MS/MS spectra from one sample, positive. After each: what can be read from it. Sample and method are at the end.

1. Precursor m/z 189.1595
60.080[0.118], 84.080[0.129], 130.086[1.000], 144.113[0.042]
Composition C9H21N2O2+; not identified further. Likely class: Carboxylic acids and derivatives. Elutes at 56 s.
Assigned peaks: 60.080 C3H10N+ (C6H11NO2 lost) | 84.080 C5H10N+ (C4H11NO2 lost) | 130.086 C6H12NO2+ (C3H9N lost)

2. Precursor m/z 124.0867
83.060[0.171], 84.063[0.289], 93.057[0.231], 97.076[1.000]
Ion C6H10N3+, likely [M+H]+ of C6H9N3; structure open. Elutes at 56 s.
Assigned peaks: 83.060 C4H7N2+ (C2H3N lost) | 97.076 C5H9N2+ (HCN lost)

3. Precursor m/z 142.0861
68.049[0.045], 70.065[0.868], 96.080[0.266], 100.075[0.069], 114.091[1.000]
Composition C7H12NO2+; not identified further. Elutes at 79 s.
Chance of each structure for C7H11NO2 [M+H]+: 27% CC1OC(=O)C2CCCN12 | 73% other
Assigned peaks: 68.049 C4H6N+ (C3H6O2 lost) | 70.065 C4H8N+ (C3H4O2 lost) | 96.080 C6H10N+ (CH2O2 lost) | 100.075 C5H10NO+ (C2H2O lost) | 114.091 C6H12NO+ (CO lost)

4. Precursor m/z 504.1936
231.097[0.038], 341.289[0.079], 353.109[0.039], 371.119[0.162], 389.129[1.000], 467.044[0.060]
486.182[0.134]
No confident match or formula. Elutes at 88 s.

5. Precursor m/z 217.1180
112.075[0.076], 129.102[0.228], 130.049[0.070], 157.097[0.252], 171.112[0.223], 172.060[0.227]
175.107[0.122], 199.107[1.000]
Ion C9H17N2O4+, likely [M+H]+ of C9H16N2O4; structure open. Elutes at 112 s.
Chance of each structure for C9H16N2O4 [M+H]+: 15% N-acetyltheanine, CCNC(=O)CCC(NC(C)=O)C(=O)O | 85% other
Assigned peaks: 112.075 C6H10NO+ (C3H7NO3 lost) | 129.102 C6H13N2O+ (C3H4O3 lost) | 130.049 C5H8NO3+ (C4H9NO lost) | 157.097 C7H13N2O2+ (C2H4O2 lost) | 171.112 C8H15N2O2+ (CH2O2 lost) | 172.060 C7H10NO4+ (C2H7N lost) | 175.107 C7H15N2O3+ (C2H2O lost) | 199.107 C9H15N2O3+ (H2O lost)

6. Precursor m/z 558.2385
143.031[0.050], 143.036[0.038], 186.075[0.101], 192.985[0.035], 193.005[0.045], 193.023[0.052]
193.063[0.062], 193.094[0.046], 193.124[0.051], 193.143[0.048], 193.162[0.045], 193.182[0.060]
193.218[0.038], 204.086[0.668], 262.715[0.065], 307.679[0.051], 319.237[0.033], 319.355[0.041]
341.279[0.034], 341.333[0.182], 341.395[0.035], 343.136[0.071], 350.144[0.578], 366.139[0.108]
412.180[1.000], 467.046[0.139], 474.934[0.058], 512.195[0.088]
Ion C22H40NO15+, likely [M+H]+ of C22H39NO15; structure open. Likely class: Organooxygen compounds. Elutes at 114 s.
Chance of each structure for C22H39NO15 [M+H]+: 15% CCOC1OC(CO)C(OC2OC(CO)C(O)C(O)C2O)C(OC2OC(C)C(O)C(O)C2O)C1NC(C)=O | 5% CCOC1OC(CO)C(OC2OC(C)C(O)C(O)C2O)C(OC2OC(CO)C(O)C(O)C2O)C1NC(C)=O | 80% other
Assigned peaks: 193.143 C9H21O4+ | 204.086 C8H14NO5+ | 350.144 C14H24NO9+ | 366.139 C14H24NO10+ (C8H16O5 lost) | 412.180 C16H30NO11+ (C6H10O4 lost) | 512.195 C20H34NO14+ (C2H6O lost)

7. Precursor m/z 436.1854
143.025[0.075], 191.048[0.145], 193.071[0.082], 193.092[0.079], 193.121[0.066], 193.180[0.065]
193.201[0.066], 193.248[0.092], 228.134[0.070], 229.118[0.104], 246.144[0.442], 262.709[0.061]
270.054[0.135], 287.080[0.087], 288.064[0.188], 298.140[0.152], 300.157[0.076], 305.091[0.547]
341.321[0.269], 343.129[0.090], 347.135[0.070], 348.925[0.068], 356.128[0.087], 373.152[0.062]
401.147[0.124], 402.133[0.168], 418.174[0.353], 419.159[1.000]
Ion C16H30N5O7S+, likely [M+H]+ of C16H29N5O7S; structure open. Likely class: Polypeptides. Elutes at 120 s.
Chance of each structure for C16H29N5O7S [M+H]+: 6% CC(C)CC(NC(=O)C(CC(N)=O)NC(=O)C(CO)NC(=O)C(N)CS)C(=O)O (in silico) | 4% CCC(C)C(NC(=O)C(CC(N)=O)NC(=O)C(CO)NC(=O)C(N)CS)C(=O)O (in silico) | 90% other
Assigned peaks: 193.121 C12H17O2+ | 228.134 C10H18N3O3+ | 229.118 C10H17N2O4+ | 246.144 C10H20N3O4+ (C6H10N2O3S lost) | 287.080 C10H15N4O4S+ (C6H15NO3 lost) | 288.064 C10H14N3O5S+ (C6H16N2O2 lost) | 298.140 C13H20N3O5+ (C3H10N2O2S lost) | 300.157 C10H26N3O5S+ (C6H4N2O2 lost) | 305.091 C10H17N4O5S+ (C6H13NO2 lost) | 356.128 C15H22N3O5S+ (CH8N2O2 lost) | 401.147 C16H25N4O6S+ (H2O + NH3 lost) | 418.174 C16H28N5O6S+ (H2O lost) | 419.159 C16H27N4O7S+ (NH3 lost)

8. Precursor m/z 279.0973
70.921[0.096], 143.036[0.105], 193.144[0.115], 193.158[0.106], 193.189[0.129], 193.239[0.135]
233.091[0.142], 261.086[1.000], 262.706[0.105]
Composition C13H15N2O5+; not identified further. Elutes at 142 s.
Chance of each structure for C13H14N2O5 [M+H]+: 20% 3-(6,7-dimethoxy-3-oxo-4H-quinoxalin-2-yl)propanoic acid, COc1cc2nc(CCC(=O)O)c(=O)[nH]c2cc1OC | 80% other
Assigned peaks: 143.036 C9H5NO+• | 233.091 C12H13N2O3+ (CH2O2 lost) | 261.086 C13H13N2O4+ (H2O lost)

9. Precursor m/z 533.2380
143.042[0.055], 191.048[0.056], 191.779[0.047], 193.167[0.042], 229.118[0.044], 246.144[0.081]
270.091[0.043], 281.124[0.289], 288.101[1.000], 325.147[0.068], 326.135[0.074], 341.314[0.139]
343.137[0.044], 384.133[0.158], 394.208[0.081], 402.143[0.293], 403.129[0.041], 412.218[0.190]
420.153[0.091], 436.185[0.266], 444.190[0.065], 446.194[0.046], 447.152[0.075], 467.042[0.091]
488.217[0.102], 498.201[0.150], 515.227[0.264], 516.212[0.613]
Ion C21H37N6O8S+, likely [M+H]+ of C21H36N6O8S; structure open. Likely class: Polypeptides. Elutes at 149 s.
Assigned peaks: 229.118 C10H17N2O4+ | 246.144 C10H20N3O4+ | 281.124 C12H17N4O4+ | 326.135 C14H20N3O6+ | 384.133 C15H22N5O5S+ (C6H15NO3 lost) | 394.208 C18H28N5O5+ (C3H9NO3S lost) | 402.143 C15H24N5O6S+ (C6H13NO2 lost) | 412.218 C18H30N5O6+ (C3H7NO2S lost) | 420.153 C15H26N5O7S+ (C6H11NO lost) | 436.185 C16H30N5O7S+ (C5H7NO lost) | 444.190 C18H30N5O6S+ (C3H7NO2 lost) | 446.194 C19H32N3O7S+ (C2H5N3O lost) | 488.217 C20H34N5O7S+ (CH3NO lost) | 498.201 C21H32N5O7S+ (H2O + NH3 lost) | 515.227 C21H35N6O7S+ (H2O lost) | 516.212 C21H34N5O8S+ (NH3 lost)

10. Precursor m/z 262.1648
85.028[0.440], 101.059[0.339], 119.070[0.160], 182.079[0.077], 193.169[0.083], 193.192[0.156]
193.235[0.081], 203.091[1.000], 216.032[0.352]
Composition C12H24NO5+; not identified further. Likely class: Fatty Acyls. Elutes at 154 s.
Assigned peaks: 85.028 C4H5O2+ (C8H19NO3 lost) | 101.059 C5H9O2+ (C7H15NO3 lost) | 119.070 C5H11O3+ (C7H13NO2 lost) | 203.091 C9H15O5+ (C3H9N lost)

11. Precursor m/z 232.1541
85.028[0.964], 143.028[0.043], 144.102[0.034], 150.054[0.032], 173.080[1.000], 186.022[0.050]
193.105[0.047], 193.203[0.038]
Level 3: CAR 4:0 | C11H21NO4 | [M+H]+. Elutes at 186 s.
Assigned peaks: 85.028 C4H5O2+ (C7H17NO2 lost) | 173.080 C8H13O4+ (C3H9N lost)

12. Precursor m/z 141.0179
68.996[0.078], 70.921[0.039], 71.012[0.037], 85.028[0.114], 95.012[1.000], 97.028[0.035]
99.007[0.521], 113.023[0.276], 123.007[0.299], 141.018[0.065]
Composition C6H5O4+; not identified further. Elutes at 190 s.
Assigned peaks: 68.996 C3HO2+ (C3H4O2 lost) | 85.028 C4H5O2+ (C2O2 lost) | 95.012 C5H3O2+ (CH2O2 lost) | 99.007 C4H3O3+ (C2H2O lost) | 113.023 C5H5O3+ (CO lost) | 141.018 C6H5O4+ precursor

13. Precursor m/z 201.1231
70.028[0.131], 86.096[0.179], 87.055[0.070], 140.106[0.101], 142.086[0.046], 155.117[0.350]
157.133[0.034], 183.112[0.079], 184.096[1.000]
Ion C9H17N2O3+, likely [M+H]+ of C9H16N2O3; structure open. Elutes at 201 s.
Chance of each structure for C9H16N2O3 [M+H]+: 7% 2-tert-butyl-6-oxo-1,3-diazinane-4-carboxylic acid, CC(C)(C)C1NC(=O)CC(C(=O)O)N1 | 5% 2-(2-methylpropyl)-6-oxo-1,3-diazinane-4-carboxylic acid, CC(C)CC1NC(=O)CC(C(=O)O)N1 | 88% other
Assigned peaks: 70.028 C3H4NO+ (C6H13NO2 lost) | 86.096 C5H12N+ (C4H5NO3 lost) | 87.055 C3H7N2O+ (C6H10O2 lost) | 140.106 C8H14NO+ (CH3NO2 lost) | 142.086 C7H12NO2+ (C2H5NO lost) | 155.117 C8H15N2O+ (CH2O2 lost) | 183.112 C9H15N2O2+ (H2O lost) | 184.096 C9H14NO3+ (NH3 lost)

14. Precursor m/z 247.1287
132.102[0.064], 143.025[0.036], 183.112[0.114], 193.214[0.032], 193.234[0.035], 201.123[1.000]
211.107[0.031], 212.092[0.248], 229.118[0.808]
Ion C10H19N2O5+, likely [M+H]+ of C10H18N2O5; structure open. Likely class: Carboxylic acids and derivatives. Elutes at 214 s.
Assigned peaks: 132.102 C6H14NO2+ (C4H5NO3 lost) | 183.112 C9H15N2O2+ (CH2O2 + H2O lost) | 201.123 C9H17N2O3+ (CH2O2 lost) | 212.092 C10H14NO4+ (H2O + NH3 lost) | 229.118 C10H17N2O4+ (H2O lost)

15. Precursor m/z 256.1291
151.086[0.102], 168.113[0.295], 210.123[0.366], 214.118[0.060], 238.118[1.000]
Ion C11H18N3O4+, likely [M+H]+ of C11H17N3O4; structure open. Likely class: Carboxylic acids and derivatives. Elutes at 217 s.
Chance of each structure for C11H17N3O4 [M+H]+: 14% CC(=O)NC(CCCCNC(=O)CC#N)C(=O)O (in silico) | 86% other
Assigned peaks: 151.086 C8H11N2O+ (C3H7NO3 lost) | 168.113 C8H14N3O+ (C3H4O3 lost) | 210.123 C10H16N3O2+ (CH2O2 lost) | 214.118 C9H16N3O3+ (C2H2O lost) | 238.118 C11H16N3O3+ (H2O lost)

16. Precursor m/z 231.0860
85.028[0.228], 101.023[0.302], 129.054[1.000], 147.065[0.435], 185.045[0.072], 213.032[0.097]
Ion C10H15O6+, likely [M+H]+ of C10H14O6; structure open. Elutes at 234 s.
Assigned peaks: 85.028 C4H5O2+ (C6H10O4 lost) | 101.023 C4H5O3+ (C6H10O3 lost) | 129.054 C6H9O3+ (C4H6O3 lost) | 147.065 C6H11O4+ (C4H4O2 lost) | 185.045 C8H9O5+ (C2H6O lost)

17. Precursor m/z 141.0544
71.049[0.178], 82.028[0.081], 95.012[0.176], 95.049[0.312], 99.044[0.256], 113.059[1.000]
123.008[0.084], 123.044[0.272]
Composition C7H9O3+; not identified further. Elutes at 236 s.
Assigned peaks: 71.049 C4H7O+ (C3H2O2 lost) | 95.012 C5H3O2+ (C2H6O lost) | 95.049 C6H7O+ (CH2O2 lost) | 99.044 C5H7O2+ (C2H2O lost) | 113.059 C6H9O2+ (CO lost) | 123.044 C7H7O2+ (H2O lost)

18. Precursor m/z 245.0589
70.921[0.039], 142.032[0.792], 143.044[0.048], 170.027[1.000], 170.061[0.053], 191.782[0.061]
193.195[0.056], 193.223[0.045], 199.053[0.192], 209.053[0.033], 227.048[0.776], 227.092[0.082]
Ion C9H13N2O4S+, likely [M+H]+ of C9H12N2O4S; structure open. Likely class: Carboxylic acids and derivatives. Elutes at 236 s.
Chance of each structure for C9H12N2O4S [M+H]+: 13% O=C(O)CNC(=O)C1CSC2CCC(=O)N21 (in silico) | 6% Cc1sc(=O)n(CC(=O)NCC(=O)O)c1C | 81% other
Assigned peaks: 142.032 C6H8NOS+ (C3H5NO3 lost) | 143.044 C5H7N2O3+ (C4H6OS lost) | 170.027 C7H8NO2S+ (C2H5NO2 lost) | 199.053 C8H11N2O2S+ (CH2O2 lost) | 227.048 C9H11N2O3S+ (H2O lost)

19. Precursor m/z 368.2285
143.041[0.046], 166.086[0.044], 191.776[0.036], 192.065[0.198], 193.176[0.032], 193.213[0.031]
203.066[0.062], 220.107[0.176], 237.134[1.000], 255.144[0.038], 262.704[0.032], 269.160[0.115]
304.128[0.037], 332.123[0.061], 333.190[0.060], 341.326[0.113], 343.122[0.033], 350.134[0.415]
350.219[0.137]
Ion C17H30N5O4+, likely [M+H]+ of C17H29N5O4; structure open. Likely class: Polypeptides. Elutes at 245 s.
Assigned peaks: 166.086 C9H12NO2+ | 192.065 C10H10NO3+ (C7H20N4O lost) | 220.107 C11H14N3O2+ (C6H16N2O2 lost) | 237.134 C11H17N4O2+ (C6H13NO2 lost) | 269.160 C12H21N4O3+ (C5H9NO lost) | 333.190 C17H25N4O3+ (H2O + NH3 lost) | 350.219 C17H28N5O3+ (H2O lost)

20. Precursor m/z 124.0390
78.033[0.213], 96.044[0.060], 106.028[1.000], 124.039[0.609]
Ion C6H6NO2+, likely [M+H]+ of C6H5NO2; structure open. Likely class: Pyridines and derivatives. Elutes at 247 s.
Chance of each structure for C6H5NO2 [M+H]+: 33% Picolinic acid, O=C(O)c1ccccn1 | 10% nicotinic acid, O=C(O)c1cccnc1 | 57% other
Assigned peaks: 78.033 C5H4N+ (CH2O2 lost) | 96.044 C5H6NO+ (CO lost) | 106.028 C6H4NO+ (H2O lost) | 124.039 C6H6NO2+ precursor

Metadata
Organism: Homo sapiens
MS platform: LTQ Orbitrap
Sample metadata: material: urine; method: positive ionization, DDA, LTQ Orbitrap; treatment: bilberry (Vaccinium myrtillus) supplement; time: 48 h
Project: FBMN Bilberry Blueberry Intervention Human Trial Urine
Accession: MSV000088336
